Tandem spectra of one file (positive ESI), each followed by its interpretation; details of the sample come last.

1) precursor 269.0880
153.0409 | 999 (C5H5N4O2+ loss of C5H8O3); 269.0881 | 179 (C10H13N4O5+ precursor); 182.0814 | 91 (C9H12NO3+ loss of CHN3O2); 154.0249 | 60 (C5H4N3O3+ loss of C5H9NO2); 136.0759 | 53 (C8H10NO+ loss of C2H3N3O4); 165.0549 | 47; 152.0569 | 47; 223.1079 | 41; 110.0354 | 32; 137.0461 | 31; 81.0342 | 23; 213.1237 | 22; 251.1032 | 20
Interpretation: Ion C10H13N4O5+, likely [M+H]+ of C10H12N4O5; structure open. RT = 37 s

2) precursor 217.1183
116.0710 | 999 (C5H10NO2+ loss of C4H7NO2); 217.1180 | 204 (C9H17N2O4+ precursor); 84.0814 | 138 (C5H10N+ loss of C4H7NO4); 129.1025 | 136 (C6H13N2O+ loss of C3H4O3); 130.0865 | 83 (C6H12NO2+ loss of C3H5NO2); 199.1077 | 67 (C9H15N2O3+ loss of H2O); 147.1129 | 45 (C6H15N2O2+ loss of C3H2O2)
Interpretation: Ion C9H17N2O4+, likely [M+H]+ of C9H16N2O4; structure open. Likely class: Carboxylic acids and derivatives. RT = 24 s

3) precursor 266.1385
266.1390 | 999 (C14H20NO4+ precursor); 105.0704 | 756 (C8H9+ loss of C6H11NO4); 134.0967 | 357 (C9H12N+ loss of C5H8O4); 248.1346 | 267; 230.1289 | 91; 122.0968 | 73 (C8H12N+ loss of C6H8O4); 150.0775 | 70; 89.0425 | 64; 121.0652 | 53 (C8H9O+ loss of C6H11NO3); 84.0814 | 48 (C5H10N+ loss of C9H10O4); 192.0768 | 44; 97.0290 | 31 (C5H5O2+ loss of C9H15NO2); 164.1070 | 29; 246.1340 | 29; 228.1237 | 27; 146.0605 | 25; 86.0971 | 23; 220.0602 | 22; 248.0546 | 22; 221.1656 | 21; 99.0446 | 20; 146.0966 | 19; 85.0291 | 19; 206.1176 | 18; 194.0500 | 18; 174.0655 | 17; 172.0603 | 16; 83.0498 | 15
Interpretation: The ion is C14H20NO4+. RT = 58 s.
Chance of each structure for C14H21NO5 [M+H-H2O]+: 3,4,5,6-tetrahydroxy-2-(2-phenylethylamino)hexanal, O=CC(NCCc1ccccc1)C(O)C(O)C(O)CO (0.11); none of these (0.89)

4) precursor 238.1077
192.1022 | 999 (C11H14NO2+ loss of CH2O2); 146.0966 | 486 (C10H12N+ loss of C2H4O4); 238.1075 | 196 (C12H16NO4+ precursor); 132.0811 | 106 (C9H10N+ loss of C3H6O4); 120.0812 | 64 (C8H10N+ loss of C4H6O4); 220.0996 | 59; 89.0426 | 56; 178.0866 | 49 (C10H12NO2+ loss of C2H4O2); 202.0900 | 42; 119.0733 | 41; 105.0704 | 39; 174.0552 | 36; 202.0501 | 29; 131.0494 | 29; 103.0547 | 28; 174.0914 | 26; 220.1325 | 26; 164.1071 | 24
Interpretation: Ion C12H16NO4+, likely [M+H]+ of C12H15NO4; structure open. Likely class: Carboxylic acids and derivatives. RT = 64 s.
Chance of each structure for C12H15NO4 [M+H]+: 1-carboxyethylphenylalanine, CC(NC(Cc1ccccc1)C(=O)O)C(=O)O (0.30); none of these (0.70)

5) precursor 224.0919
178.0864 | 999 (C10H12NO2+ loss of CH2O2); 162.0551 | 813 (C9H8NO2+ loss of C2H6O2); 132.0810 | 526 (C9H10N+ loss of C2H4O4); 224.0918 | 67 (C11H14NO4+ precursor); 105.0703 | 45 (C8H9+ loss of C3H5NO4); 134.0603 | 22; 88.1127 | 22; 103.0547 | 21 (C8H7+ loss of C3H7NO4); 131.0494 | 21 (C9H7O+ loss of C2H7NO3)
Interpretation: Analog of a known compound (O=C(O)C(Cc1ccccc1)NCC(O)CO); mass difference -16.0313, -CH4. That gives C11H13NO4 ([M+H]+). The formula is firmer than the structure. RT = 53 s

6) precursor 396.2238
232.1545 | 999 (C11H22NO4+ loss of C6H12O5); 378.2128 | 258 (C17H32NO8+ loss of H2O); 214.1440 | 116 (C11H20NO3+ loss of C6H14O6); 129.0549 | 77 (C6H9O3+); 360.2022 | 59 (C17H30NO7+ loss of 2 H2O); 396.2235 | 54 (C17H34NO9+ precursor); 83.0498 | 48 (C5H7O+); 111.0445 | 43 (C6H7O2+); 250.1651 | 41 (C11H24NO5+ loss of C6H10O4); 100.1126 | 41 (C6H14N+); 176.0920 | 35; 216.1597 | 34; 85.0291 | 31; 166.1228 | 25
Interpretation: Formula only (level 4): ion C17H34NO9+; adduct uncertain. RT = 46 s

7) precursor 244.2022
244.2021 | 999 (C12H26N3O2+ precursor); 114.0918 | 906 (C6H12NO+ loss of C6H14N2O); 100.0762 | 448 (C5H10NO+ loss of C7H16N2O); 227.1755 | 57 (C12H23N2O2+ loss of NH3); 128.1073 | 55 (C7H14NO+ loss of C5H12N2O); 86.0607 | 26; 226.1917 | 21
Interpretation: The ion is C12H26N3O2+. RT = 32 s

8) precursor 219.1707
130.1228 | 999 (C7H16NO+ loss of C3H7NO2); 201.1599 | 390 (C10H21N2O2+ loss of H2O); 100.1126 | 123 (C6H14N+ loss of C4H9NO3); 184.1333 | 112 (C10H18NO2+ loss of H2O + NH3); 90.0555 | 93 (C3H8NO2+ loss of C7H15NO); 219.1704 | 89 (C10H23N2O3+ precursor); 84.0450 | 81 (C4H6NO+ loss of C6H17NO2); 148.0605 | 72; 130.0501 | 68; 88.1127 | 61 (C5H14N+ loss of C5H9NO3); 166.1227 | 47 (C10H16NO+ loss of 2 H2O + NH3); 156.0656 | 47; 128.0709 | 29; 102.0555 | 28; 202.0712 | 27; 120.0658 | 27; 86.0970 | 26; 84.0814 | 23
Interpretation: Ion C10H23N2O3+, likely [M+H]+ of C10H22N2O3; structure open. RT = 22 s

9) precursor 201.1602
130.1229 | 999 (C7H16NO+ loss of C3H5NO); 201.1598 | 162 (C10H21N2O2+ precursor); 183.1120 | 93; 123.0921 | 50 (C7H11N2+ loss of C3H10O2); 183.1490 | 43 (C10H19N2O+ loss of H2O); 184.1332 | 39; 84.0815 | 36; 128.0709 | 35; 165.1020 | 35; 109.0766 | 27; 142.1228 | 27; 86.0608 | 27; 137.1075 | 26; 100.1126 | 25
Interpretation: The ion is C10H21N2O2+. RT = 22 s

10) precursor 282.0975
218.0815 | 999 (C12H12NO3+ loss of CH2O2 + H2O); 282.0971 | 498 (C13H16NO6+ precursor); 236.0930 | 125 (C12H14NO4+ loss of CH2O2); 166.0726 | 91; 173.0600 | 90 (C11H9O2+ loss of C2H7NO4); 88.1127 | 86; 195.0879 | 85; 89.0426 | 67; 264.0880 | 51 (C13H14NO5+ loss of H2O); 219.0652 | 49 (C12H11O4+ loss of CH5NO2); 246.0804 | 46; 190.0721 | 34; 152.0711 | 31; 162.0549 | 30; 264.1255 | 26; 201.0547 | 23; 180.0517 | 23; 200.0707 | 21; 172.0609 | 21
Interpretation: Ion C13H16NO6+, likely [M+H]+ of C13H15NO6; structure open. RT = 35 s

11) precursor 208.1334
208.1335 | 999 (C12H18NO2+ precursor); 131.0495 | 288 (C9H7O+ loss of C3H11NO); 103.0548 | 124 (C8H7+ loss of C4H11NO2); 162.0552 | 99; 107.0497 | 91 (C7H7O+ loss of C5H11NO); 149.0600 | 83 (C9H9O2+ loss of C3H9N); 190.0502 | 52; 144.0446 | 29; 158.1180 | 29 (C8H16NO2+ loss of C4H2); 190.0866 | 29; 84.9605 | 22; 162.0912 | 17 (C10H12NO+ loss of C2H6O); 129.1026 | 16; 79.0550 | 16 (C6H7+ loss of C6H11NO2); 120.0812 | 16 (C8H10N+ loss of C4H8O2); 108.0813 | 16 (C7H10N+ loss of C5H8O2); 190.1075 | 16; 121.0651 | 13 (C8H9O+ loss of C4H9NO); 105.0706 | 12 (C8H9+ loss of C4H9NO2); 149.1076 | 10; 84.0815 | 10; 130.1231 | 9; 86.0970 | 9; 122.0969 | 8; 191.1181 | 8; 172.0975 | 7; 180.1022 | 7; 112.0761 | 6
Interpretation: The ion is C12H18NO2+. RT = 66 s

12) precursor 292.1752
274.1651 | 999 (C13H24NO5+ loss of H2O); 292.1755 | 804 (C13H26NO6+ precursor); 186.1491 | 561 (C10H20NO2+ loss of C3H6O4); 204.1597 | 226 (C10H22NO3+ loss of C3H4O3); 88.1127 | 200 (C5H14N+); 130.0865 | 138 (C6H12NO2+ loss of C7H14O4); 99.0446 | 102 (C5H7O2+ loss of C8H19NO4); 105.0705 | 68 (C8H9+ loss of C5H17NO6); 159.0919 | 64; 168.1385 | 60 (C10H18NO+ loss of C3H8O5); 101.0603 | 58 (C5H9O2+ loss of C8H17NO4); 122.0968 | 55 (C8H12N+ loss of C5H14O6); 130.1232 | 51 (C7H16NO+ loss of C6H10O5); 256.1550 | 51 (C13H22NO4+ loss of 2 H2O); 86.0971 | 49 (C5H12N+); 112.0762 | 48 (C6H10NO+ loss of C7H16O5); 140.1073 | 40; 84.0815 | 39; 117.0551 | 39; 98.0608 | 37; 114.1283 | 34; 158.1175 | 33; 126.1282 | 27; 144.0662 | 27; 275.1030 | 26; 130.0657 | 26; 111.0443 | 25; 186.1136 | 25
Interpretation: Ion C13H26NO6+, likely [M+H]+ of C13H25NO6; structure open. RT = 56 s

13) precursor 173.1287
114.0918 | 999 (C6H12NO+ loss of C2H5NO); 131.1182 | 522 (C6H15N2O+ loss of C2H2O); 173.1287 | 115 (C8H17N2O2+ precursor); 113.1078 | 51 (C6H13N2+ loss of C2H4O2)
Interpretation: The ion is C8H17N2O2+. Likely class: Carboxylic acids and derivatives. RT = 50 s

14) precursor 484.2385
202.1441 | 999 (C10H20NO3+); 466.2303 | 534 (C20H36NO11+ loss of H2O); 220.1546 | 235 (C10H22NO4+); 484.2420 | 228 (C20H38NO12+ precursor); 334.1865 | 138 (C15H28NO7+ loss of C5H10O5); 115.0395 | 124 (C5H7O3+); 188.1285 | 119 (C9H18NO3+); 97.0290 | 103 (C5H5O2+); 232.1544 | 83 (C11H22NO4+); 146.0814 | 74 (C6H12NO3+); 85.0291 | 66 (C4H5O2+); 184.1335 | 63 (C10H18NO2+); 133.0497 | 42 (C5H9O4+); 100.1126 | 37; 86.0972 | 35; 110.0717 | 34; 84.0814 | 34; 160.1337 | 32; 352.1963 | 32; 88.1127 | 32; 166.1232 | 31; 120.0814 | 31; 448.2220 | 24; 186.1491 | 24; 204.1597 | 23; 150.0583 | 22; 166.0868 | 22; 206.1392 | 20
Interpretation: Ion formula probably C20H38NO12+. RT = 44 s

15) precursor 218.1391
218.1391 | 999 (C10H20NO4+ precursor); 200.1282 | 312 (C10H18NO3+ loss of H2O); 117.0744 | 303; 116.0710 | 285 (C5H10NO2+ loss of C5H10O2); 86.0971 | 257 (C5H12N+ loss of C5H8O4); 172.0970 | 85 (C8H14NO3+ loss of C2H6O); 84.0815 | 67 (C5H10N+ loss of C5H10O4); 126.0553 | 63; 154.0865 | 62 (C8H12NO2+ loss of C2H8O2); 75.0641 | 53; 84.0451 | 48 (C4H6NO+ loss of C6H14O3); 116.1074 | 44 (C6H14NO+ loss of C4H6O3); 97.0289 | 42 (C5H5O2+ loss of C5H15NO2); 108.0813 | 42 (C7H10N+ loss of C3H10O4); 200.0915 | 41; 128.0708 | 34 (C6H10NO2+ loss of C4H10O2); 152.1071 | 32 (C9H14NO+ loss of CH6O3); 172.0794 | 32; 98.0606 | 28 (C5H8NO+ loss of C5H12O3); 158.1178 | 27 (C8H16NO2+ loss of C2H4O2); 144.0657 | 26 (C6H10NO3+ loss of C4H10O); 186.1125 | 25 (C9H16NO3+ loss of CH4O); 182.0816 | 25; 87.0447 | 24 (C4H7O2+ loss of C6H13NO2); 114.0554 | 22 (C5H8NO2+ loss of C5H12O2); 86.0607 | 21 (C4H8NO+ loss of C6H12O3); 156.1021 | 21 (C8H14NO2+ loss of C2H6O2); 128.1071 | 21 (C7H14NO+ loss of C3H6O3)
Interpretation: The ion is C10H20NO4+. RT = 23 s.
Chance of each structure for C10H21NO5 [M+H-H2O]+: 2-(butylamino)-3,4,5,6-tetrahydroxyhexanal, CCCCNC(C=O)C(O)C(O)C(O)CO (0.10); none of these (0.90)

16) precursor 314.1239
296.1131 | 999 (C14H18NO6+ loss of H2O); 250.1076 | 665 (C13H16NO4+ loss of CH2O2 + H2O); 278.1025 | 323 (C14H16NO5+ loss of 2 H2O); 165.0549 | 216 (C9H9O3+ loss of C5H11NO4); 136.0760 | 191 (C8H10NO+ loss of C6H10O6); 121.0651 | 156 (C8H9O+ loss of C6H11NO6); 314.1241 | 140 (C14H20NO7+ precursor); 88.1127 | 133 (C5H14N+); 148.0759 | 118 (C9H10NO+ loss of C5H10O6); 171.1129 | 117; 268.1176 | 108 (C13H18NO5+ loss of CH2O2); 131.0580 | 102; 123.0444 | 102 (C7H7O2+ loss of C7H13NO5); 199.1072 | 100; 213.1238 | 95; 116.0710 | 93 (C5H10NO2+ loss of C9H10O5); 114.0553 | 90 (C5H8NO2+); 147.0442 | 84 (C9H7O2+ loss of C5H13NO5); 154.0500 | 76 (C7H8NO3+ loss of C7H12O4); 107.0496 | 73 (C7H7O+); 160.0759 | 66 (C10H10NO+ loss of C4H10O6); 132.0659 | 62 (C5H10NO3+ loss of C9H10O4); 119.0495 | 60 (C8H7O+ loss of C6H13NO6); 182.0813 | 55 (C9H12NO3+ loss of C5H8O4); 232.0967 | 38; 214.0866 | 36; 87.0321 | 35; 194.0812 | 33
Interpretation: Ion C14H20NO7+, likely [M+H]+ of C14H19NO7; structure open. RT = 35 s.
Chance of each structure for C14H19NO7 [M+H]+: O=C(O)C(Cc1ccc(O)cc1)NCC1(O)OCC(O)C1O (in silico) (0.13); O=C(O)C(Cc1ccc(O)cc1)NCC(=O)C(O)C(O)CO (in silico) (0.06); none of these (0.81)

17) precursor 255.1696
255.1705 | 999 (C13H23N2O3+ precursor); 195.1495 | 235 (C11H19N2O+ loss of C2H4O2); 185.0924 | 140 (C8H13N2O3+ loss of C5H10); 142.0477 | 75; 237.1232 | 64; 125.0713 | 55 (C6H9N2O+ loss of C7H14O2); 137.0712 | 47 (C7H9N2O+ loss of C6H14O2); 167.0816 | 43 (C8H11N2O2+ loss of C5H12O); 211.1057 | 42; 139.0504 | 30 (C6H7N2O2+ loss of C7H16O); 149.0712 | 25; 139.0868 | 21 (C7H11N2O+ loss of C6H12O2); 124.0634 | 18; 194.1414 | 16; 237.1587 | 14; 133.0321 | 13; 121.0764 | 13 (C7H9N2+ loss of C6H14O3); 84.0814 | 12 (C5H10N+ loss of C8H13NO3); 167.1544 | 12 (C10H19N2+ loss of C3H4O3); 137.0462 | 12; 207.1125 | 12 (C11H15N2O2+ loss of C2H8O); 169.0978 | 11 (C8H13N2O2+ loss of C5H10O); 219.1127 | 11; 123.0556 | 9 (C6H7N2O+ loss of C7H16O2); 87.0448 | 9; 199.1085 | 8; 209.1283 | 8; 237.0895 | 8
Interpretation: The ion is C13H23N2O3+. RT = 43 s

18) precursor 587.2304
138.0552 | 999 (C7H8NO2+); 276.1080 | 734 (C11H18NO7+); 186.0763 | 434 (C8H12NO4+); 168.0657 | 358 (C8H10NO3+); 126.0553 | 293 (C6H8NO2+); 144.0657 | 183 (C6H10NO3+); 294.1187 | 74 (C11H20NO8+); 84.0451 | 63 (C4H6NO+); 98.0606 | 45 (C5H8NO+); 96.0450 | 34
Interpretation: The ion is C22H39N2O16+. RT = 33 s

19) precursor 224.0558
162.0551 | 999 (C9H8NO2+ loss of CH2O3); 178.0864 | 488; 132.0810 | 271; 134.0603 | 22; 105.0703 | 22
Interpretation: Ion C10H10NO5+, likely [M+H]+ of C10H9NO5; structure open. RT = 52 s.
Chance of each structure for C10H9NO5 [M+H]+: 2,3-dihydro-3,5-dihydroxy-2-oxo-3-indoleacetic acid, O=C(O)CC1(O)C(=O)Nc2ccc(O)cc21 (0.40); CC1(OC(=O)O)CC2=CC(=O)C(=O)C=C2N1 (0.05); 4,6-dihydroxy-2-oxo-1,3-dihydroquinoline-4-carboxylic acid, O=C1CC(O)(C(=O)O)c2cc(O)ccc2N1 (0.04); none of these (0.51)

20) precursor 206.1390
188.1284 | 999 (C9H18NO3+ loss of H2O); 206.1389 | 109 (C9H20NO4+ precursor); 86.0971 | 102 (C5H12N+ loss of C4H8O4); 170.1178 | 47 (C9H16NO2+ loss of 2 H2O); 128.1073 | 37; 188.1555 | 36; 116.1074 | 32; 188.0924 | 27
Interpretation: Ion C9H20NO4+, likely [M+H]+ of C9H19NO4; structure open. RT = 33 s.
Chance of each structure for C9H19NO4 [M+H]+: 1-butylpiperidine-2,3,4,5-tetrol, CCCCN1CC(O)C(O)C(O)C1O (0.14); none of these (0.86)

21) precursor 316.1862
116.0710 | 999 (C5H10NO2+); 173.1287 | 595 (C8H17N2O2+ loss of C6H9NO3); 217.1305 | 480; 122.0968 | 366 (C8H12N+ loss of C6H14N2O5); 105.0704 | 319 (C8H9+); 201.1236 | 228 (C9H17N2O3+ loss of C5H9NO2); 128.1073 | 132 (C7H14NO+ loss of C7H12N2O4); 101.0715 | 55 (C4H9N2O+); 112.0873 | 44 (C5H10N3+); 199.1210 | 43; 115.0871 | 42 (C5H11N2O+); 157.0973 | 40 (C7H13N2O2+ loss of C7H13NO3); 182.0935 | 36; 95.0609 | 34; 158.0815 | 32; 118.0867 | 31; 200.1033 | 29; 100.0761 | 28; 227.1028 | 26; 112.0762 | 24; 129.1027 | 24; 155.1179 | 23; 298.1773 | 23; 212.0914 | 21; 84.0814 | 21
Interpretation: Ion C14H26N3O5+, likely [M+H]+ of C14H25N3O5; structure open. RT = 65 s.
Chance of each structure for C14H25N3O5 [M+H]+: Thr-Val-Pro, CC(C)C(NC(=O)C(N)C(C)O)C(=O)N1CCCC1C(=O)O (0.29); Val-Thr-Pro, CC(C)C(N)C(=O)NC(C(=O)N1CCCC1C(=O)O)C(C)O (0.05); Leu-Ser-Pro, CC(C)CC(N)C(=O)NC(CO)C(=O)N1CCCC1C(=O)O (0.04); Ser-Leu-Pro, CC(C)CC(NC(=O)C(N)CO)C(=O)N1CCCC1C(=O)O (0.04); none of these (0.58)

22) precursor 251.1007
251.1006 | 999 (C10H16N2NaO4+ precursor); 154.0477 | 295 (C5H9NNaO3+ loss of C5H7NO); 233.1583 | 93; 153.0409 | 69; 105.0704 | 51 (C8H9+ loss of C2H7N2NaO4); 137.0461 | 42; 122.0968 | 33 (C8H12N+ loss of C2H4NNaO4); 135.0918 | 25 (C8H11N2+ loss of C2H5NaO4); 99.0447 | 19 (C5H7O2+ loss of C5H9N2NaO2); 234.0749 | 15 (C10H13NNaO4+ loss of NH3); 215.1492 | 14; 233.0942 | 12; 138.0527 | 11; 86.0971 | 11; 117.0548 | 10; 233.1295 | 10; 84.0814 | 10; 81.0341 | 10; 87.0447 | 9; 234.1122 | 8; 148.1121 | 8; 85.0289 | 7; 146.0605 | 7; 205.0978 | 7; 121.0264 | 7
Interpretation: Ion C10H16N2NaO4+, likely [M+Na]+ of C10H16N2O4; structure open. Likely class: Carboxylic acids and derivatives. This ion alone may not settle the call. RT = 65 s

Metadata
Organism or sample type: Mus musculus
Instrument: Q Exactive
Study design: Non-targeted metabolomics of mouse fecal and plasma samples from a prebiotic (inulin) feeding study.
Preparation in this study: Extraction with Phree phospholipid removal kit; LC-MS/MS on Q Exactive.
Sample: extract: Phree phospholipid removal kit; treatment: inulin prebiotic; material: feces
Dataset: Plasma and Fecal Samples
Keywords: metabolomics, plasma
